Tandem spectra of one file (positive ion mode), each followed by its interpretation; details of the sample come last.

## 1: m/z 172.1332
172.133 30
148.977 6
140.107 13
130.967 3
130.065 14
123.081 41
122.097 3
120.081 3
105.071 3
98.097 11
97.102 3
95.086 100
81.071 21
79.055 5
Composition C9H18NO2+; not identified further. Retention time: 4.8 min.
Annotated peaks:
  79.055 C6H7+ (loss of C3H11NO2)
  81.071 C6H9+ (loss of C3H9NO2)
  95.086 C7H11+ (loss of C2H7NO2)
  98.097 C6H12N+ (loss of C3H6O2)
  123.081 C8H11O+ (loss of CH7NO)
  140.107 C8H14NO+ (loss of CH4O)
  172.133 C9H18NO2+ precursor

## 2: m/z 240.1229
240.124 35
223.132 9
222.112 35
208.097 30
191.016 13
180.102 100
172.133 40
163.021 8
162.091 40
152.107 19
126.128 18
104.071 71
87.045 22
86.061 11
C12H18NO4+; most likely C12H17NO4 as [M+H]+. No structure assigned. Retention time: 4.8 min.
Annotated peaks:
  86.061 C4H8NO+
  87.045 C4H7O2+
  104.071 C4H10NO2+
  126.128 C8H16N+
  152.107 C9H14NO+ (loss of C3H4O3)
  162.091 C10H12NO+ (loss of C2H6O3)
  180.102 C10H14NO2+ (loss of C2H4O2)
  208.097 C11H14NO3+ (loss of CH4O)
  222.112 C12H16NO3+ (loss of H2O)
  240.124 C12H18NO4+ precursor

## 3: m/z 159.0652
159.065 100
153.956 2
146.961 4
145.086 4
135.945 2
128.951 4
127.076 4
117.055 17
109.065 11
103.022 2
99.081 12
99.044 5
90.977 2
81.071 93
Composition C7H11O4+; not identified further. Retention time: 4.9 min.
Annotated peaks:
  81.071 C6H9+ (loss of CH2O4)
  99.044 C5H7O2+ (loss of C2H4O2)
  117.055 C5H9O3+ (loss of C2H2O)
  159.065 C7H11O4+ precursor

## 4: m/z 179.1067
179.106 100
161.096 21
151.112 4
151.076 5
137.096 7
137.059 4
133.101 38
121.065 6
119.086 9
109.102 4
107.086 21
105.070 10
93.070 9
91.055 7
Composition C11H15O2+; not identified further. May be an in-source fragment. Retention time: 4.9 min.
Annotated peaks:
  91.055 C7H7+ (loss of C4H8O2)
  93.070 C7H9+ (loss of C4H6O2)
  105.070 C8H9+ (loss of C3H6O2)
  107.086 C8H11+ (loss of C3H4O2)
  109.102 C8H13+ (loss of C3H2O2)
  119.086 C9H11+ (loss of C2H4O2)
  121.065 C8H9O+ (loss of C3H6O)
  133.101 C10H13+ (loss of CH2O2)
  137.059 C8H9O2+ (loss of C3H6)
  137.096 C9H13O+ (loss of C2H2O)
  151.076 C9H11O2+ (loss of C2H4)
  151.112 C10H15O+ (loss of CO)
  161.096 C11H13O+ (loss of H2O)
  179.106 C11H15O2+ precursor

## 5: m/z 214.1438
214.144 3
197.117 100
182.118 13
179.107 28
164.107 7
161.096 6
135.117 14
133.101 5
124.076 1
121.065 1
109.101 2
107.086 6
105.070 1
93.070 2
Composition C11H20NO3+; not identified further. Retention time: 4.9 min.
Annotated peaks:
  107.086 C8H11+
  133.101 C10H13+ (loss of CH7NO3)
  135.117 C10H15+ (loss of CH5NO3)
  161.096 C11H13O+ (loss of 2 H2O + NH3)
  164.107 C10H14NO+ (loss of CH6O2)
  179.107 C11H15O2+ (loss of H2O + NH3)
  182.118 C10H16NO2+ (loss of CH4O)
  197.117 C11H17O3+ (loss of NH3)
  214.144 C11H20NO3+ precursor

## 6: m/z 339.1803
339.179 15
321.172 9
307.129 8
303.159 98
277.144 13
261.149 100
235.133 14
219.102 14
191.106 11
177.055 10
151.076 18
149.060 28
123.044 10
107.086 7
C18H27O6+; most likely C18H26O6 as [M+H]+. No structure assigned. Retention time: 4.9 min.
Annotated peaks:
  107.086 C8H11+
  123.044 C7H7O2+
  149.060 C9H9O2+
  151.076 C9H11O2+
  177.055 C10H9O3+
  191.106 C12H15O2+
  219.102 C13H15O3+
  235.133 C14H19O3+
  261.149 C16H21O3+ (loss of C2H6O3)
  277.144 C16H21O4+ (loss of C2H6O2)
  303.159 C18H23O4+ (loss of 2 H2O)
  339.179 C18H27O6+ precursor

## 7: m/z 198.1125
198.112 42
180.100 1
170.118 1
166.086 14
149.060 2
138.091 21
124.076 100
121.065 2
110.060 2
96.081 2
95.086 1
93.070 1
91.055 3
Composition C10H16NO3+; not identified further. Retention time: 5.0 min.
Annotated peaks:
  124.076 C7H10NO+ (loss of C3H6O2)
  138.091 C8H12NO+ (loss of C2H4O2)
  166.086 C9H12NO2+ (loss of CH4O)
  198.112 C10H16NO3+ precursor

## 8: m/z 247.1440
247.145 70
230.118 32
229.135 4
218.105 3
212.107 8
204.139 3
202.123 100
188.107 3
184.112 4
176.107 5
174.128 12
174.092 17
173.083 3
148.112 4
Composition C14H19N2O2+; not identified further. Retention time: 5.0 min.
Annotated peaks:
  174.092 C11H12NO+ (loss of C3H7NO)
  174.128 C12H16N+ (loss of C2H3NO2)
  176.107 C11H14NO+ (loss of C3H5NO)
  202.123 C13H16NO+ (loss of CH3NO)
  212.107 C14H14NO+ (loss of H2O + NH3)
  229.135 C14H17N2O+ (loss of H2O)
  230.118 C14H16NO2+ (loss of NH3)
  247.145 C14H19N2O2+ precursor

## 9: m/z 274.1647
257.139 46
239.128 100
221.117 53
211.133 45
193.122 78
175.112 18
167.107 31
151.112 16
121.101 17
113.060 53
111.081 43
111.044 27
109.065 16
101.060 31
Composition C13H24NO5+; not identified further. Retention time: 5.0 min.
Annotated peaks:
  101.060 C5H9O2+
  109.065 C7H9O+
  111.044 C6H7O2+
  111.081 C7H11O+
  113.060 C6H9O2+
  121.101 C9H13+
  151.112 C10H15O+
  167.107 C10H15O2+
  175.112 C12H15O+ (loss of CH9NO4)
  193.122 C12H17O2+ (loss of CH7NO3)
  211.133 C12H19O3+ (loss of CH5NO2)
  221.117 C13H17O3+ (loss of 2 H2O + NH3)
  239.128 C13H19O4+ (loss of H2O + NH3)
  257.139 C13H21O5+ (loss of NH3)

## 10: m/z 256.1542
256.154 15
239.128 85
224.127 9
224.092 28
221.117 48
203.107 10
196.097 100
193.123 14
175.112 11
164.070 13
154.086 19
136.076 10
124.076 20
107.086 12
Composition C13H22NO4+; not identified further. Retention time: 5.0 min.
Annotated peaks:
  107.086 C8H11+
  154.086 C8H12NO2+
  175.112 C12H15O+ (loss of CH7NO3)
  193.123 C12H17O2+ (loss of CH5NO2)
  196.097 C10H14NO3+ (loss of C3H8O)
  203.107 C13H15O2+ (loss of 2 H2O + NH3)
  221.117 C13H17O3+ (loss of H2O + NH3)
  239.128 C13H19O4+ (loss of NH3)
  256.154 C13H22NO4+ precursor

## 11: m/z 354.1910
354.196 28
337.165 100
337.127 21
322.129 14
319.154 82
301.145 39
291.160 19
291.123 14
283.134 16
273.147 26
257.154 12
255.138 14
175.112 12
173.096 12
C18H28NO6+; most likely C18H24O6 as [M+NH4]+. No structure assigned. Retention time: 5.0 min.
Annotated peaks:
  173.096 C12H13O+
  175.112 C12H15O+
  255.138 C17H19O2+ (loss of CH9NO4)
  257.154 C17H21O2+ (loss of CH7NO4)
  283.134 C18H19O3+ (loss of H9NO3)
  291.123 C16H19O5+ (loss of C2H9NO)
  291.160 C17H23O4+ (loss of CH5NO2)
  301.145 C18H21O4+ (loss of 2 H2O + NH3)
  337.165 C18H25O6+ (loss of NH3)
  354.196 C18H28NO6+ precursor

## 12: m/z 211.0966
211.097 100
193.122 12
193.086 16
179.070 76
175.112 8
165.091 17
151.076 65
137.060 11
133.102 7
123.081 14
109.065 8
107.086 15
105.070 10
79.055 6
C11H15O4+; most likely C11H14O4 as [M+H]+. No structure assigned. Retention time: 5.1 min.
Annotated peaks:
  79.055 C6H7+
  105.070 C8H9+
  107.086 C8H11+
  109.065 C7H9O+
  123.081 C8H11O+ (loss of C3H4O3)
  133.102 C10H13+ (loss of CH2O4)
  137.060 C8H9O2+ (loss of C3H6O2)
  151.076 C9H11O2+ (loss of C2H4O2)
  165.091 C10H13O2+ (loss of CH2O2)
  179.070 C10H11O3+ (loss of CH4O)
  193.086 C11H13O3+ (loss of H2O)
  211.097 C11H15O4+ precursor

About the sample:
Source given for the study: environmental samples
MS platform: Q Exactive
Run details: setting: surface seawater, pier; method: acidic mobile phase; material: seawater dissolved organic matter
Project: 2D-DOM I
Tags: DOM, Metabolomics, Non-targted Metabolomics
